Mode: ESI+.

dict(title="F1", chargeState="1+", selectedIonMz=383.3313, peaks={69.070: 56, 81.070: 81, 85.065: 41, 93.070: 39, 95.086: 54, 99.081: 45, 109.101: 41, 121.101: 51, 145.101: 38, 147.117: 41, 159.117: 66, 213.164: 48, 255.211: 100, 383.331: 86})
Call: Fragment formulas: 255.211 C19H27+, 159.117 C12H15+, 121.101 C9H13+, 95.086 C7H11+, 81.070 C6H9+, 69.070 C5H9+. Composition C27H43O+; not identified further. Likely class: Steroids and steroid derivatives. Confidence 1.00. Observed at 3.1 min.

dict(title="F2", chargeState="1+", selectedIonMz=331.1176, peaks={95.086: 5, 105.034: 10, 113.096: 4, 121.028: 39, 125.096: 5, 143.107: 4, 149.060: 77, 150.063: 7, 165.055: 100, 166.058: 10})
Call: Peaks explained: 165.055 C9H9O3+, 149.060 C9H9O2+. Ion C18H19O6+, likely [M+H]+ of C18H18O6; structure open. Likely class: Benzene and substituted derivatives. Confidence 0.98. Observed at 3.3 min.
Candidates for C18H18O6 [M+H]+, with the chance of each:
15% O=C(OCCOCCOC(=O)c1ccc(O)cc1)c1ccccc1 (in silico)
3% O=C(OCCOCCOC(=O)c1ccccc1O)c1ccccc1 (in silico)
82% none of these

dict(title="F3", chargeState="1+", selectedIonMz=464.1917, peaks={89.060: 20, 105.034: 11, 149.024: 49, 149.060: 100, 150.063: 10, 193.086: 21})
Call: Assigned ions: 193.086 C11H13O3+, 149.060 C9H9O2+, 149.024 C8H5O3+. Ion C23H30NO9+, likely [M+NH4]+ of C23H26O9; structure open. Likely class: Benzene and substituted derivatives. Confidence 0.99. Observed at 3.3 min.
Candidates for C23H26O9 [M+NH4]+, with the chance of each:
23% O=C(OCCOCCOC(=O)c1ccccc1C(=O)OCCOCCO)c1ccccc1 (in silico)
77% none of these

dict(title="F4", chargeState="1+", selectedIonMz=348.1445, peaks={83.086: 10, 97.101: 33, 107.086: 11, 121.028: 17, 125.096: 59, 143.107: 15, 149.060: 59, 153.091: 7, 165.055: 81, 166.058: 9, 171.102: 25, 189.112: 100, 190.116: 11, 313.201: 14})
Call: Fragment formulas: 189.112 C9H17O4+, 165.055 C9H9O3+, 149.060 C9H9O2+, 125.096 C8H13O+. Ion C18H22NO6+, likely [M+NH4]+ of C18H18O6; structure open. Likely class: Benzene and substituted derivatives. Confidence 0.98. Observed at 3.3 min.
Candidates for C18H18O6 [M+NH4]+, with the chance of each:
6% O=C(OCCOCCOC(=O)c1ccc(O)cc1)c1ccccc1 (in silico)
4% O=C(OCCOCCOC(=O)c1ccccc1O)c1ccccc1 (in silico)
90% none of these

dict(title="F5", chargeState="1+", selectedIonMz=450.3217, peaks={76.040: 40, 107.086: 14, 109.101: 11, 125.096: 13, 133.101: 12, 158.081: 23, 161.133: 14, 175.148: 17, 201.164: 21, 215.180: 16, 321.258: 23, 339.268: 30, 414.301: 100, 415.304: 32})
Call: Losses: H4O2 (two waters) to 414.301. C26H43NO5, seen as [M+H]+. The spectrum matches Glycoursodeoxycholic acid, C12C(O)CC3CC(O)CCC3(C)C1CCC1(C)C(C(C)CCC(=O)NCC(=O)O)CCC21 (MSI level 2). Observed at 3.3 min.

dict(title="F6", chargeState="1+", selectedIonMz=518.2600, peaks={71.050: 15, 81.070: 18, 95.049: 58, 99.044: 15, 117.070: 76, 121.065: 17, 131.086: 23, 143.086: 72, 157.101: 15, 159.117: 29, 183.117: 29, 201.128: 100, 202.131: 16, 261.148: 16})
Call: Fragments: 201.128 C14H17O+, 143.086 C11H11+, 117.070 C9H9+. Ion C24H40NO11+, likely [M+NH4]+ of C24H36O11; structure open. Confidence 0.96. Observed at 3.2 min.

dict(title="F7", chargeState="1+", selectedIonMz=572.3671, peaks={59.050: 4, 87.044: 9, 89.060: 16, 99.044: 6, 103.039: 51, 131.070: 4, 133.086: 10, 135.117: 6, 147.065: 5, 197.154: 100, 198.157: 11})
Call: Fragments: 197.154 C12H21O2+, 103.039 C4H7O3+. Ion C26H54NO12+, likely [M+NH4]+ of C26H50O12; structure open. Confidence 0.99. Observed at 3.2 min.

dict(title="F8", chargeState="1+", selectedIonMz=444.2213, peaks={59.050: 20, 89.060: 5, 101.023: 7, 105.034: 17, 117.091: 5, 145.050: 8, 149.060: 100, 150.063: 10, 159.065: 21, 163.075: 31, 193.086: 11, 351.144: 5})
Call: Ion C21H34NO9+, likely [M+NH4]+ of C21H30O9; structure open. Likely class: Benzene and substituted derivatives. Confidence 0.96. Observed at 3.2 min.

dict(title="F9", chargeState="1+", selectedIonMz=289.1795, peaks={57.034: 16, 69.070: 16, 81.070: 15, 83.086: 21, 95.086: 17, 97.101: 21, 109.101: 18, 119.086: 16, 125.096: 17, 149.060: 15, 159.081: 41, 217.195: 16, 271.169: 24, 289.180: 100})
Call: Peaks explained: 271.169 C18H23O2+, 159.081 C11H11O+, 83.086 C6H11+. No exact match. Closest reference: FA 18:3;O2 ([M+H-H2O]+ 293.2111), shifted by -4.0313 (-H4). (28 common, 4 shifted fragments) That gives C18H25O3+. Treat the relationship as a lead only. Observed at 3.4 min.

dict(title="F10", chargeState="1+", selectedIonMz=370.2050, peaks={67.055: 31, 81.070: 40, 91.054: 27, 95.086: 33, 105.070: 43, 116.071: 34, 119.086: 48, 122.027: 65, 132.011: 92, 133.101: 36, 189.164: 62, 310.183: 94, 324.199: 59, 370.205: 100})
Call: Assigned ions: 310.183 C17H28NO2S+, 132.011 C4H6NO2S+, 122.027 C3H8NO2S+. Ion C19H32NO4S+, likely [M+H]+ of C19H31NO4S; structure open. Likely class: Carboxylic acids and derivatives. Confidence 0.93. Observed at 3.2 min.

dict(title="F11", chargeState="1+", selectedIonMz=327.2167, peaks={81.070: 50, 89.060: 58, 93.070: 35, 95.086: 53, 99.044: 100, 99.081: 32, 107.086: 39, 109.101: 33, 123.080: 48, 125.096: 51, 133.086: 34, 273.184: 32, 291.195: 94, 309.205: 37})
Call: Assigned ions: 291.195 C18H27O3+, 99.044 C5H7O2+. Ion C18H31O5+, likely [M+H]+ of C18H30O5; structure open. Confidence 0.80. Observed at 3.3 min.

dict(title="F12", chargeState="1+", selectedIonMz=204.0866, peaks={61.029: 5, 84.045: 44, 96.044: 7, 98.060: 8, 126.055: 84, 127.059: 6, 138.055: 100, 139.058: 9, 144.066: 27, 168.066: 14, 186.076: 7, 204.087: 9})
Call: Fragment formulas: 138.055 C7H8NO2+, 126.055 C6H8NO2+, 84.045 C4H6NO+. Composition C8H14NO5+; not identified further. Likely class: Organooxygen compounds. Confidence 1.00. Observed at 3.3 min.

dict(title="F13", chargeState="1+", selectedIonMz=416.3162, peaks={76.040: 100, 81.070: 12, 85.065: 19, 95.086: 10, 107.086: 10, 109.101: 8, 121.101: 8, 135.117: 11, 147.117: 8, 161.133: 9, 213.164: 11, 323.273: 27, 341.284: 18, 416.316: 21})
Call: Fragment formulas: 323.273 C24H35+, 76.040 C2H6NO2+. Composition C26H42NO3+; not identified further. Likely class: Steroids and steroid derivatives. Confidence 1.00. Observed at 3.2 min.

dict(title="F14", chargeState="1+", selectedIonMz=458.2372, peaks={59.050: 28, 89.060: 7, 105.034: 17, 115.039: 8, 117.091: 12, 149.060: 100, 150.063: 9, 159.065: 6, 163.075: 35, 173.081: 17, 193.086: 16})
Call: Assigned ions: 163.075 C10H11O2+, 149.060 C9H9O2+, 59.050 C3H7O+. Ion C22H36NO9+, likely [M+NH4]+ of C22H32O9; structure open. Likely class: Benzene and substituted derivatives. Confidence 0.96. Observed at 3.4 min.

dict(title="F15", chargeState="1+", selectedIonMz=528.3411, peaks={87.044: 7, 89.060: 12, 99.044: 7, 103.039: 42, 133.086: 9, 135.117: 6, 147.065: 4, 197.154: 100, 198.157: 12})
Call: Fragment formulas: 197.154 C12H21O2+, 103.039 C4H7O3+. Ion C24H50NO11+, likely [M+NH4]+ of C24H46O11; structure open. Confidence 0.93. Observed at 3.2 min.

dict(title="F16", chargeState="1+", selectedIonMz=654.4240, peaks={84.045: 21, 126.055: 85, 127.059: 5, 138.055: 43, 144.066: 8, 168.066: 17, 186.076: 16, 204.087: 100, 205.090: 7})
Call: Assigned ions: 204.087 C8H14NO5+, 126.055 C6H8NO2+. Composition C35H60NO10+; not identified further. Confidence 0.94. Observed at 3.1 min.

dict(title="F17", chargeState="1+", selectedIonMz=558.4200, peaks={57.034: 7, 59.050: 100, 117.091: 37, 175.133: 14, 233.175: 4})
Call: Assigned ions: 117.091 C6H13O2+, 59.050 C3H7O+. [M+NH4]+ of C27H56O10: PPG (9), CC(O)COC(C)COC(C)COC(C)COC(C)COC(C)COC(C)COC(C)COC(C)CO. Confidence 0.91. Observed at 3.3 min.
Candidates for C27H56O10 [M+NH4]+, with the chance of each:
91% PPG (9), CC(O)COC(C)COC(C)COC(C)COC(C)COC(C)COC(C)COC(C)COC(C)CO
9% none of these

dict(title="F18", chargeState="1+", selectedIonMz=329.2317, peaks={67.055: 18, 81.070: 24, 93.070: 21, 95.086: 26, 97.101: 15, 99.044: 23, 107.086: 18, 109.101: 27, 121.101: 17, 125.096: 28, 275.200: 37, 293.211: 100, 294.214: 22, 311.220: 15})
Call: Main product ions: 293.211 C18H29O3+, 275.200 C18H27O2+, 125.096 C8H13O+, 109.101 C8H13+, 95.086 C7H11+, 81.070 C6H9+. Composition C18H33O5+; not identified further. Confidence 1.00. Observed at 3.5 min.

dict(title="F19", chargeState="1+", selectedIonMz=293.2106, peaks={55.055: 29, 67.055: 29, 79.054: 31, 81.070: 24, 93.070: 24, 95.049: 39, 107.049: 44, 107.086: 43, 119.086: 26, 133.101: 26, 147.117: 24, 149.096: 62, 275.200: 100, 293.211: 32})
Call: Fragments: 275.200 C18H27O2+, 149.096 C10H13O+. Composition C18H29O3+; not identified further. Likely class: Fatty Acyls. Confidence 1.00. Observed at 3.4 min.

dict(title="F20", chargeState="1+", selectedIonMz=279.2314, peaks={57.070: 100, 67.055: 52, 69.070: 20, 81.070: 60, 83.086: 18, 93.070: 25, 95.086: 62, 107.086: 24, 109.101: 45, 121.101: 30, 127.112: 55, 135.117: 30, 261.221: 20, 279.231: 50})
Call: Assigned ions: 95.086 C7H11+, 81.070 C6H9+, 57.070 C4H9+. Composition C18H31O2+; not identified further. Confidence 1.00. Observed at 3.5 min.

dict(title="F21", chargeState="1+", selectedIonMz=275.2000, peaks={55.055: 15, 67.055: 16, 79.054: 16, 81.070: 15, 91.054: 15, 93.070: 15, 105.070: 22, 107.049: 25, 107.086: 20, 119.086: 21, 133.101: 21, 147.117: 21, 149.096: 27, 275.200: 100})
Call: Main product ions: 149.096 C10H13O+, 147.117 C11H15+, 107.049 C7H7O+, 105.070 C8H9+. Composition C18H27O2+; not identified further. May be an in-source fragment. Confidence 1.00. Observed at 3.4 min.

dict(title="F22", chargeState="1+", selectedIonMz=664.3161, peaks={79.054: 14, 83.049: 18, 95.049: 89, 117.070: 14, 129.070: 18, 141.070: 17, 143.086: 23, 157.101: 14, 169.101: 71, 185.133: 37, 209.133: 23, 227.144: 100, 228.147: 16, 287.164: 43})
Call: Fragments: 287.164 C18H23O3+, 227.144 C16H19O+, 169.101 C13H13+, 95.049 C6H7O+. Ion C30H50NO15+, likely [M+NH4]+ of C30H46O15; structure open. Confidence 0.92. Observed at 3.4 min.

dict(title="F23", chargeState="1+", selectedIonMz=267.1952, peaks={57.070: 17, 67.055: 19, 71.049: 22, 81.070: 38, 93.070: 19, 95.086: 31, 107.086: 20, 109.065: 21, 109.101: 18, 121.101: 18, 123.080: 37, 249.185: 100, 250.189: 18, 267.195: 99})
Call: Main product ions: 249.185 C16H25O2+, 123.080 C8H11O+, 109.065 C7H9O+, 95.086 C7H11+, 81.070 C6H9+, 71.049 C4H7O+. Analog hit: FA 18:3;O2 | [M+H-H2O]+ | delta -26.0157 | -C2H2. 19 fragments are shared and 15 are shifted. Ion formula C16H27O3+. The link is tentative. Observed at 3.5 min.

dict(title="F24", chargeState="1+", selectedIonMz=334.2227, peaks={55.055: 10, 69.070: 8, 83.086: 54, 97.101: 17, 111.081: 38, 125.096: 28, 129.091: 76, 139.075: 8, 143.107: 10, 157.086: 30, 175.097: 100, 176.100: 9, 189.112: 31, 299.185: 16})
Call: Peaks explained: 175.097 C8H15O4+, 129.091 C7H13O2+. Ion C16H32NO6+, likely [M+NH4]+ of C16H28O6; structure open. Confidence 0.98. Observed at 3.2 min.

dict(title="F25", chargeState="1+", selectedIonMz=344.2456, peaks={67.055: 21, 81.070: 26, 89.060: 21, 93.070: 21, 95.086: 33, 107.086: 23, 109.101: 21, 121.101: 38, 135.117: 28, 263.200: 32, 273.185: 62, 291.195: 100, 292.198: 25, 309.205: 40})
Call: Fragment formulas: 309.205 C18H29O4+, 291.195 C18H27O3+, 273.185 C18H25O2+. Ion C18H34NO5+, likely [M+NH4]+ of C18H30O5; structure open. Confidence 0.95. Observed at 3.4 min.

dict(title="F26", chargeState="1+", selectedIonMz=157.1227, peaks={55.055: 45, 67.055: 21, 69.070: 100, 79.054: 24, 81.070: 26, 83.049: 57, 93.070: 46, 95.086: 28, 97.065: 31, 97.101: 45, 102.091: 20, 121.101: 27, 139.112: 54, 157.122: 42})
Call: Assigned ions: 139.112 C9H15O+, 97.101 C7H13+, 93.070 C7H9+, 83.049 C5H7O+, 69.070 C5H9+, 55.055 C4H7+. Composition C9H17O2+; not identified further. Confidence 1.00. Observed at 3.1 min.

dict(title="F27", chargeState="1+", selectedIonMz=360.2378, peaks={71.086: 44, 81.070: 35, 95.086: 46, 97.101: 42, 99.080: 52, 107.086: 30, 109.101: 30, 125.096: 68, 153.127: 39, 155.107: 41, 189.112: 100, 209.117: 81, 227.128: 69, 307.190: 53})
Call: Fragment formulas: 307.190 C18H27O4+, 227.128 C12H19O4+, 189.112 C9H17O4+, 125.096 C8H13O+. Ion C18H34NO6+, likely [M+NH4]+ of C18H30O6; structure open. Confidence 0.97. Observed at 3.4 min.

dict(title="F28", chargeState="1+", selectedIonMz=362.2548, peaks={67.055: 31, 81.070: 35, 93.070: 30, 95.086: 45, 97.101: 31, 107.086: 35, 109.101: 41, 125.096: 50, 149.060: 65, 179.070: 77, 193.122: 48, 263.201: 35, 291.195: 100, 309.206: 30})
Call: Main product ions: 291.195 C18H27O3+, 179.070 C10H11O3+, 149.060 C9H9O2+. Ion C18H36NO6+, likely [M+NH4]+ of C18H32O6; structure open. Confidence 0.97. Observed at 3.2 min.

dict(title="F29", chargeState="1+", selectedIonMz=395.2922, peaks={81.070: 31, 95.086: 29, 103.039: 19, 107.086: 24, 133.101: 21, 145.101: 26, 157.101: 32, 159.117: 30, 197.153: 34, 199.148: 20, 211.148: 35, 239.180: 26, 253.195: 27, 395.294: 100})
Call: Fragments: 211.148 C16H19+, 197.153 C12H21O2+, 157.101 C12H13+, 81.070 C6H9+. Ion formula probably C27H39O2+. Confidence 0.80. Observed at 3.2 min.

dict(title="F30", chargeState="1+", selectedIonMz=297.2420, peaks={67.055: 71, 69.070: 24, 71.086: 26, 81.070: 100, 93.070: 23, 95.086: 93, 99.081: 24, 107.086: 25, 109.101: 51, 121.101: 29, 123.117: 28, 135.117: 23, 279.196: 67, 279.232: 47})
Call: Peaks explained: 109.101 C8H13+, 95.086 C7H11+, 81.070 C6H9+, 67.055 C5H7+. Composition C18H33O3+; not identified further. Confidence 1.00. Observed at 3.4 min.

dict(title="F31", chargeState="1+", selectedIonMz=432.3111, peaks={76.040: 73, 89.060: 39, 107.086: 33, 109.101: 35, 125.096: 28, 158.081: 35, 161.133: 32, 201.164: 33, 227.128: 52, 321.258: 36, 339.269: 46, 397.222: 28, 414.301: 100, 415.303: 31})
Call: Fragments: 414.301 C26H40NO3+, 227.128 C12H19O4+, 76.040 C2H6NO2+. Glycoursodeoxycholic acid, CC(CCC(=O)NCC(=O)O)C1CCC2C3C(O)CC4CC(O)CCC4(C)C3CCC12C or a close isomer (C26H43NO5, [M+H-H2O]+). Confidence 0.91. Observed at 3.3 min.
Candidates, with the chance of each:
20% Glycoursodeoxycholic acid, CC(CCC(=O)NCC(=O)O)C1CCC2C3C(O)CC4CC(O)CCC4(C)C3CCC12C as [M+H-H2O]+
9% CC(CCC(=O)NCC(=O)O)C1CCC2C3CC=C4CC(O)CCC4(C)C3CCC12C as [M+H]+
6% Glycohyodeoxycholic acid, CC(CCC(=O)NCC(=O)O)C1CCC2C3CC(O)C4CC(O)CCC4(C)C3CCC12C as [M+H-H2O]+
4% glycodeoxycholic acid, CC(CCC(=O)NCC(=O)O)C1CCC2C3CCC4CC(O)CCC4(C)C3CC(O)C12C as [M+H-H2O]+
61% none of these

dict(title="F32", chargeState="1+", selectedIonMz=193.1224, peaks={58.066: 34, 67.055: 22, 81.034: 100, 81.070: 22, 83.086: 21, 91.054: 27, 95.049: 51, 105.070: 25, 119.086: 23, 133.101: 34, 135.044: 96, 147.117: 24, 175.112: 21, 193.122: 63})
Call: Assigned ions: 135.044 C8H7O2+, 95.049 C6H7O+, 81.034 C5H5O+. Composition C12H17O2+; not identified further. Confidence 0.99. Observed at 3.1 min.

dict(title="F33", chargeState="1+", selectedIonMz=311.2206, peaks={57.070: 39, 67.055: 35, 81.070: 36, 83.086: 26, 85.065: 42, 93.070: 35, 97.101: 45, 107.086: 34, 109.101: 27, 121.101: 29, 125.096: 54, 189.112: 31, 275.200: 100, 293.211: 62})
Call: Assigned ions: 293.211 C18H29O3+, 275.200 C18H27O2+, 125.096 C8H13O+. Composition C18H31O4+; not identified further. Likely class: Fatty Acyls. Confidence 1.00. Observed at 3.4 min.

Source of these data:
Organism: Homo sapiens
Acquired on: Q Exactive
Study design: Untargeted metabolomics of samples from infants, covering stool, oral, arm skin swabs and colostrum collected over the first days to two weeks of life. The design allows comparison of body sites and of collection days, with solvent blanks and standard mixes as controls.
Time: day 3
Material: feces
Extract: ethanol-water (9:1)
Method: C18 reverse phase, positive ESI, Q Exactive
